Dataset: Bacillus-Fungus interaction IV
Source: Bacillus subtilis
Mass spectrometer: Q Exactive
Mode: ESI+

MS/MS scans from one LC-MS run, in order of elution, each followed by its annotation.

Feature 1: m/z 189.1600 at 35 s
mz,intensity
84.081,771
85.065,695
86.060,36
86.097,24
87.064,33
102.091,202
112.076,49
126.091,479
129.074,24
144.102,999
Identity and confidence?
The ion is C9H21N2O2+.
Peak formulas, by exact mass: 84.081: C5H10N+; 85.065: C5H9O+; 102.091: C5H12NO+ loss of C4H9NO; 112.076: C6H10NO+ loss of C3H11NO; 126.091: C7H12NO+ loss of C2H9NO; 144.102: C7H14NO2+ loss of C2H7N
Candidates for C9H17NO2 [M+NH4]+, with the chance of each: N-(4-oxopentyl)butanamide, CCCC(=O)NCCCC(C)=O 0.45; something else 0.55

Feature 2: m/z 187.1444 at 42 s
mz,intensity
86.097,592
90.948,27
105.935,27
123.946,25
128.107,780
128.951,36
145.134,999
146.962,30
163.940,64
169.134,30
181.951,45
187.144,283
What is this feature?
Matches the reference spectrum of N-(5-acetamidopentyl)acetamide. Formula C9H18N2O2, ion [M+H]+, structure CC(=O)NCCCCCNC(C)=O. Belongs to Organic acids and derivatives / Carboxylic acids and derivatives.
Peak formulas, by exact mass: 86.097: C5H12N+; 128.107: C7H14NO+ (*CCCCCNC(C)=O); 145.134: C7H17N2O+ loss of C2H2O; 169.134: C9H17N2O+ loss of H2O; 187.144: C9H19N2O2+ precursor

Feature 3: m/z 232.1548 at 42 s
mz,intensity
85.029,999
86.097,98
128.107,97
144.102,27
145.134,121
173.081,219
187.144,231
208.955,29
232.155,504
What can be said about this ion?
Lipid: CAR 4:0 (C11H21NO4, [M+H]+).
Peak formulas, by exact mass: 85.029: C4H5O2+; 86.097: C5H12N+; 128.107: C7H14NO+; 173.081: C8H13O4+ loss of C3H9N; 232.155: C11H22NO4+ precursor

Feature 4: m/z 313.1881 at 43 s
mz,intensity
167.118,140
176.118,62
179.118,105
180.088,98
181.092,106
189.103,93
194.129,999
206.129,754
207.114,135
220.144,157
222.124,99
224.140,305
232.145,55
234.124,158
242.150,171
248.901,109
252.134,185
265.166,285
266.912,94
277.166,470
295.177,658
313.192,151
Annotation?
Ion C14H25N4O4+, likely [M+H]+ of C14H24N4O4; structure open. Class: Carboxylic acids and derivatives.
Peak formulas, by exact mass: 167.118: C9H15N2O+; 176.118: C10H14N3+; 179.118: C10H15N2O+; 189.103: C11H13N2O+; 194.129: C10H16N3O+; 206.129: C11H16N3O+; 207.114: C11H15N2O2+; 220.144: C12H18N3O+ loss of C2H7NO3; 222.124: C11H16N3O2+ loss of C3H9NO2; 224.140: C11H18N3O2+ loss of C3H7NO2; 232.145: C13H18N3O+ loss of CH7NO3; 234.124: C12H16N3O2+ loss of C2H9NO2; 242.150: C11H20N3O3+ loss of C3H5NO; 252.134: C12H18N3O3+ loss of C2H7NO; 265.166: C13H21N4O2+ loss of CH4O2; 277.166: C14H21N4O2+ loss of 2 H2O; 295.177: C14H23N4O3+ loss of H2O

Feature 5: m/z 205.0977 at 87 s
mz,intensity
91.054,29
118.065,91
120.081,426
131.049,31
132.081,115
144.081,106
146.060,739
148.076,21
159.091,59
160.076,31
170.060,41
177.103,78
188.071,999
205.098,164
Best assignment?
The ion is C11H13N2O2+.
Peak formulas, by exact mass: 118.065: C8H8N+ loss of C3H5NO2; 120.081: C8H10N+ loss of C3H3NO2; 132.081: C9H10N+ loss of C2H3NO2; 144.081: C10H10N+ loss of CH3NO2; 146.060: C9H8NO+ loss of C2H5NO; 159.091: C10H11N2+ loss of CH2O2; 170.060: C11H8NO+ loss of H2O + NH3; 177.103: C10H13N2O+ loss of CO; 188.071: C11H10NO2+ loss of NH3; 205.098: C11H13N2O2+ precursor
Candidates for C11H12N2O2 [M+H]+, with the chance of each: O=C1CNC(=O)C(Cc2ccccc2)N1 0.25; something else 0.75

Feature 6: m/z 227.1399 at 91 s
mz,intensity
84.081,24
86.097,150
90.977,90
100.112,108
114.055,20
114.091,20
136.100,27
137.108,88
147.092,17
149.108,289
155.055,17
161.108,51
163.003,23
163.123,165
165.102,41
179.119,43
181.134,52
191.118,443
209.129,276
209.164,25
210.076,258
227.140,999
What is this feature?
Ion C11H19N2O3+, likely [M+H]+ of C11H18N2O3; structure open.
Peak formulas, by exact mass: 84.081: C5H10N+; 86.097: C5H12N+; 100.112: C6H14N+; 114.055: C5H8NO2+; 114.091: C6H12NO+; 137.108: C8H13N2+ loss of C3H6O3; 149.108: C9H13N2+ loss of C2H6O3; 161.108: C10H13N2+ loss of CH6O3; 163.123: C10H15N2+ loss of CH2O2 + H2O; 165.102: C9H13N2O+ loss of C2H6O2; 179.119: C10H15N2O+ loss of CH4O2; 181.134: C10H17N2O+ loss of CH2O2; 191.118: C11H15N2O+ loss of 2 H2O; 209.129: C11H17N2O2+ loss of H2O; 227.140: C11H19N2O3+ precursor

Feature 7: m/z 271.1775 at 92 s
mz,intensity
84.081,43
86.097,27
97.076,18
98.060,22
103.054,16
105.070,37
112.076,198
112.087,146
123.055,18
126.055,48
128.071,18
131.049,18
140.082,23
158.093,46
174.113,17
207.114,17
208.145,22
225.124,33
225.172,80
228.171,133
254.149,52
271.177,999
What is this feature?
Tentative composition C12H23N4O3+.
Peak formulas, by exact mass: 84.081: C5H10N+; 86.097: C5H12N+; 97.076: C5H9N2+; 98.060: C5H8NO+; 103.054: C8H7+; 105.070: C8H9+; 112.076: C6H10NO+; 112.087: C5H10N3+; 123.055: C6H7N2O+; 126.055: C6H8NO2+; 128.071: C6H10NO2+; 131.049: C9H7O+; 140.082: C6H10N3O+; 158.093: C6H12N3O2+; 174.113: C8H16NO3+ loss of C4H7N3; 207.114: C11H15N2O2+ loss of CH8N2O; 208.145: C11H18N3O+ loss of CH5NO2; 225.124: C11H17N2O3+ loss of CH6N2; 225.172: C11H21N4O+ loss of CH2O2; 228.171: C11H22N3O2+ loss of HNCO; 254.149: C12H20N3O3+ loss of NH3; 271.177: C12H23N4O3+ precursor

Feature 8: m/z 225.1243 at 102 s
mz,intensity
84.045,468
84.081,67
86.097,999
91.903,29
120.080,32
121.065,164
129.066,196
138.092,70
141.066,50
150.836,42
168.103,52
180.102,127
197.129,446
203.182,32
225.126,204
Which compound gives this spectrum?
The ion is C11H17N2O3+.
Peak formulas, by exact mass: 84.045: C4H6NO+; 84.081: C5H10N+; 86.097: C5H12N+; 121.065: C8H9O+; 129.066: C5H9N2O2+ loss of C6H8O; 138.092: C8H12NO+ loss of C3H5NO2; 141.066: C6H9N2O2+ loss of C5H8O; 180.102: C10H14NO2+ loss of CH3NO; 197.129: C10H17N2O2+ loss of CO; 225.126: C11H17N2O3+ precursor
Candidates, with the chance of each: Pyroglutamylleucine, CC(C)CC(NC(=O)C1CCC(=O)N1)C(=O)O as [M+H-H2O]+ 0.14; CC(C)CC1NC(=O)C(CCC(=O)O)NC1=O as [M+H-H2O]+ 0.13; CC(C)CC1NC(=O)C2CC(=O)CN2C1=O as [M+H]+ (in silico) 0.03; something else 0.70

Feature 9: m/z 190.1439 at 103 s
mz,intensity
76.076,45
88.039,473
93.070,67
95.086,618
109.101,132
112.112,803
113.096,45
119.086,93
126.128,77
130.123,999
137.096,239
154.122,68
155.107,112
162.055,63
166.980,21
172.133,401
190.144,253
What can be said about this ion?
Ion C9H20NO3+, likely [M+H]+ of C9H19NO3; structure open. Class: Carboxylic acids and derivatives.
Peak formulas, by exact mass: 76.076: C3H10NO+; 88.039: C3H6NO2+; 93.070: C7H9+ loss of C2H11NO3; 95.086: C7H11+ loss of C2H9NO3; 109.101: C8H13+ loss of CH7NO3; 112.112: C7H14N+ loss of C2H6O3; 113.096: C7H13O+ loss of C2H7NO2; 119.086: C9H11+ loss of H9NO3; 126.128: C8H16N+ loss of CH2O2 + H2O; 130.123: C7H16NO+ loss of C2H4O2; 137.096: C9H13O+ loss of 2 H2O + NH3; 154.122: C9H16NO+ loss of 2 H2O; 155.107: C9H15O2+ loss of H2O + NH3; 172.133: C9H18NO2+ loss of H2O; 190.144: C9H20NO3+ precursor
Candidates for C9H19NO3 [M+H]+, with the chance of each: CCCCCC(O)C(N)CC(=O)O (in silico) 0.19; CCCCC(O)CC(N)CC(=O)O (in silico) 0.03; something else 0.78

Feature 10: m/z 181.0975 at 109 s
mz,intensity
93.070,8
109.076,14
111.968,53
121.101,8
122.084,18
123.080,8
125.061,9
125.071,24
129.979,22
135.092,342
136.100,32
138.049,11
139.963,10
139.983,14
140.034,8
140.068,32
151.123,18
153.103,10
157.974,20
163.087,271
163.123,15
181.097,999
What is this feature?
The ion is C9H13N2O2+.
Peak formulas, by exact mass: 109.076: C6H9N2+ loss of C3H4O2; 125.071: C6H9N2O+ loss of C3H4O; 135.092: C8H11N2+ loss of CH2O2; 163.087: C9H11N2O+ loss of H2O; 181.097: C9H13N2O2+ precursor

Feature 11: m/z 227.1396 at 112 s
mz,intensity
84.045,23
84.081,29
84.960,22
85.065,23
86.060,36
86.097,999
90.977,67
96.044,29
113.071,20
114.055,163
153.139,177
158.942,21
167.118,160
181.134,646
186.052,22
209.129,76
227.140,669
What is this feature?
Ion C11H19N2O3+, likely [M+H]+ of C11H18N2O3; structure open. Class: Carboxylic acids and derivatives.
Peak formulas, by exact mass: 86.097: C5H12N+; 114.055: C5H8NO2+; 153.139: C9H17N2+ loss of C2H2O3; 167.118: C9H15N2O+ loss of C2H4O2; 181.134: C10H17N2O+ loss of CH2O2; 209.129: C11H17N2O2+ loss of H2O; 227.140: C11H19N2O3+ precursor
Candidates for C11H18N2O3 [M+H]+, with the chance of each: CC(C)CC1NC(=O)C2C(O)CCN2C1=O 0.27; cyclo(L-Leu-L-4-Hyp), CC(C)CC1NC(=O)C2CC(O)CN2C1=O 0.12; cyclo(2-Hydroxy-Pro-Leu), CC(C)CC1NC(=O)C2(O)CCCN2C1=O 0.09; CCC(C)C1NC(=O)C2C(O)CCN2C1=O 0.06; CC(C)CC1N=C(O)C2CCC(O)N2C1=O 0.06; something else 0.40

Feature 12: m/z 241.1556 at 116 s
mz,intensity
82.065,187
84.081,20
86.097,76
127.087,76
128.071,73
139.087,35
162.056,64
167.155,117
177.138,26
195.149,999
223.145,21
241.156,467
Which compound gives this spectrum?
The ion is C12H21N2O3+. Class: Carboxylic acids and derivatives.
Peak formulas, by exact mass: 82.065: C5H8N+; 86.097: C5H12N+; 127.087: C6H11N2O+; 128.071: C6H10NO2+; 167.155: C10H19N2+ loss of C2H2O3; 195.149: C11H19N2O+ loss of CH2O2; 241.156: C12H21N2O3+ precursor

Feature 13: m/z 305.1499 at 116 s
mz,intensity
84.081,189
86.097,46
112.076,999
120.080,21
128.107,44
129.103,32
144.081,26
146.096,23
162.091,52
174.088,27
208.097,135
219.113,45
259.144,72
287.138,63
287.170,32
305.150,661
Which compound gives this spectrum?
Ion C16H21N2O4+, likely [M+H]+ of C16H20N2O4; structure open. Class: Carboxylic acids and derivatives.
Peak formulas, by exact mass: 84.081: C5H10N+; 86.097: C5H12N+; 112.076: C6H10NO+; 128.107: C7H14NO+; 162.091: C10H12NO+; 208.097: C11H14NO3+ loss of C5H7NO; 219.113: C12H15N2O2+ loss of C4H6O2; 259.144: C15H19N2O2+ loss of CH2O2; 287.138: C16H19N2O3+ loss of H2O; 305.150: C16H21N2O4+ precursor
Candidates for C16H20N2O4 [M+H]+, with the chance of each: CC(=O)N1CCCC1C(=O)NC(Cc1ccccc1)C(=O)O 0.22; CC(=O)NC(Cc1ccccc1)C(=O)N1CCCC1C(=O)O 0.04; something else 0.74

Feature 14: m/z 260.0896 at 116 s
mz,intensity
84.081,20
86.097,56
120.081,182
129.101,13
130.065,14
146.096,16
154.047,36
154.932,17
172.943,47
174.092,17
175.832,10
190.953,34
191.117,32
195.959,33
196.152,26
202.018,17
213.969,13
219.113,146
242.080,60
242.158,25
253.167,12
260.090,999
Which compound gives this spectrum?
The ion is C12H15NNaO4+. Another ion of the same compound would help confirm this.
Peak formulas, by exact mass: 84.081: C5H10N+; 86.097: C5H12N+; 120.081: C8H10N+; 130.065: C9H8N+; 146.096: C10H12N+; 154.047: C5H9NNaO3+; 174.092: C11H12NO+ loss of CH3NaO3; 242.080: C12H13NNaO3+ loss of H2O; 260.090: C12H15NNaO4+ precursor

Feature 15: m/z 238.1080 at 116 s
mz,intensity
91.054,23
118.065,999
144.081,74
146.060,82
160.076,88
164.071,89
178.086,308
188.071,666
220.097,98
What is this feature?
Ion C12H16NO4+, likely [M+H]+ of C12H15NO4; structure open. Class: Carboxylic acids and derivatives.
Peak formulas, by exact mass: 118.065: C8H8N+; 144.081: C10H10N+ loss of C2H6O4; 146.060: C9H8NO+ loss of C3H8O3; 160.076: C10H10NO+ loss of C2H6O3; 164.071: C9H10NO2+ loss of C3H6O2; 178.086: C10H12NO2+ loss of C2H4O2; 188.071: C11H10NO2+ loss of CH6O2; 220.097: C12H14NO3+ loss of H2O
Candidates for C12H15NO4 [M+H]+, with the chance of each: methyl 2-acetamido-3-hydroxy-3-phenylpropanoate, COC(=O)C(NC(C)=O)C(O)c1ccccc1 0.12; something else 0.88

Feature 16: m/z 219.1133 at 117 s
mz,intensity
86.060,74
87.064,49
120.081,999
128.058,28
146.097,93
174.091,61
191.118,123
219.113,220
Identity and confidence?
The ion is C12H15N2O2+. Class: Carboxylic acids and derivatives.
Peak formulas, by exact mass: 86.060: C4H8NO+; 120.081: C8H10N+ loss of C4H5NO2; 146.097: C10H12N+ loss of C2H3NO2; 174.091: C11H12NO+ loss of CH3NO; 191.118: C11H15N2O+ loss of CO; 219.113: C12H15N2O2+ precursor

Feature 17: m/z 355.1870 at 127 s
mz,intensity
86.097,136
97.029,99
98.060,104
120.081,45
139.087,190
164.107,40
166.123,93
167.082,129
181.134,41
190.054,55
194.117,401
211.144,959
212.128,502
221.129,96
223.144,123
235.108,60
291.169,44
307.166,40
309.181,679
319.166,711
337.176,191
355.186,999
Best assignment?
Ion C17H27N2O6+, likely [M+H]+ of C17H26N2O6; structure open.
Peak formulas, by exact mass: 86.097: C5H12N+; 97.029: C5H5O2+; 98.060: C5H8NO+; 120.081: C8H10N+; 139.087: C7H11N2O+; 164.107: C10H14NO+; 166.123: C10H16NO+; 167.082: C8H11N2O2+; 181.134: C10H17N2O+; 194.117: C11H16NO2+; 211.144: C11H19N2O2+; 212.128: C11H18NO3+; 221.129: C12H17N2O2+; 223.144: C12H19N2O2+; 235.108: C12H15N2O3+; 291.169: C16H23N2O3+ loss of CH2O2 + H2O; 307.166: C16H23N2O4+ loss of CH4O2; 309.181: C16H25N2O4+ loss of CH2O2; 319.166: C17H23N2O4+ loss of 2 H2O; 337.176: C17H25N2O5+ loss of H2O; 355.186: C17H27N2O6+ precursor
Candidates for C17H26N2O6 [M+H]+, with the chance of each: CC(C)CC1C(=O)N2CCCC2C2(O)OC(C(=O)O)(C(C)C)C(=O)N12 0.27; something else 0.73

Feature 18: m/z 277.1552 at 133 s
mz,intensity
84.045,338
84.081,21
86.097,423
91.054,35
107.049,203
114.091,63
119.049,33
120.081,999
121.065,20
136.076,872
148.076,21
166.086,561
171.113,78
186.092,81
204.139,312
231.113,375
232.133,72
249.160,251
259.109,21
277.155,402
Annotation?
The ion is C15H21N2O3+. Class: Carboxylic acids and derivatives.
Peak formulas, by exact mass: 84.045: C4H6NO+; 86.097: C5H12N+; 107.049: C7H7O+; 114.091: C6H12NO+; 120.081: C8H10N+; 136.076: C8H10NO+; 166.086: C9H12NO2+; 171.113: C8H15N2O2+; 186.092: C12H12NO+ loss of C3H9NO2; 204.139: C13H18NO+ loss of C2H3NO2; 231.113: C13H15N2O2+ loss of C2H6O; 232.133: C14H18NO2+ loss of CH3NO; 249.160: C14H21N2O2+ loss of CO; 277.155: C15H21N2O3+ precursor
Candidates, with the chance of each: Cyclo(Tyr-Leu), CC(C)CC1NC(=O)C(Cc2ccc(O)cc2)NC1=O as [M+H]+ 0.22; CCC(C)C1NC(=O)C(Cc2ccc(O)cc2)NC1=O as [M+H]+ 0.21; H-Leu-Tyr-OH, CC(C)CC(N)C(=O)NC(Cc1ccc(O)cc1)C(=O)O as [M+H-H2O]+ 0.03; something else 0.54

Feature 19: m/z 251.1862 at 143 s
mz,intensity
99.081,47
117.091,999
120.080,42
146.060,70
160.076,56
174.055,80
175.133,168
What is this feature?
Ion C12H27O5+, likely [M+H]+ of C12H26O5; structure open. Class: Organooxygen compounds.
Peak formulas, by exact mass: 99.081: C6H11O+; 117.091: C6H13O2+; 175.133: C9H19O3+ loss of C3H8O2
Candidates for C12H26O5 [M+H]+, with the chance of each: CC(O)COCC(C)OC(C)COCC(C)O 0.29; Tetrapropylene glycol, CC(O)COC(C)COC(C)COC(C)CO 0.18; CC(O)COC(C)COCC(C)OCC(C)O 0.17; 1-[2-[2-(2-hydroxypropoxy)propoxy]propoxy]propan-2-ol, CC(O)COCC(C)OCC(C)OCC(C)O 0.09; 3-[3-[3-(3-hydroxypropoxy)propoxy]propoxy]propan-1-ol, OCCCOCCCOCCCOCCCO 0.09; something else 0.18

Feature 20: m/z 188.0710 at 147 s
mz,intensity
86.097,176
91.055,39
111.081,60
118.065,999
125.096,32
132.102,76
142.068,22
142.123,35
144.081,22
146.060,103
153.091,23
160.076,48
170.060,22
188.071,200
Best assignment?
The ion is C11H10NO2+.
Peak formulas, by exact mass: 118.065: C8H8N+ loss of C3H2O2; 146.060: C9H8NO+ loss of C2H2O; 160.076: C10H10NO+ loss of CO; 188.071: C11H10NO2+ precursor
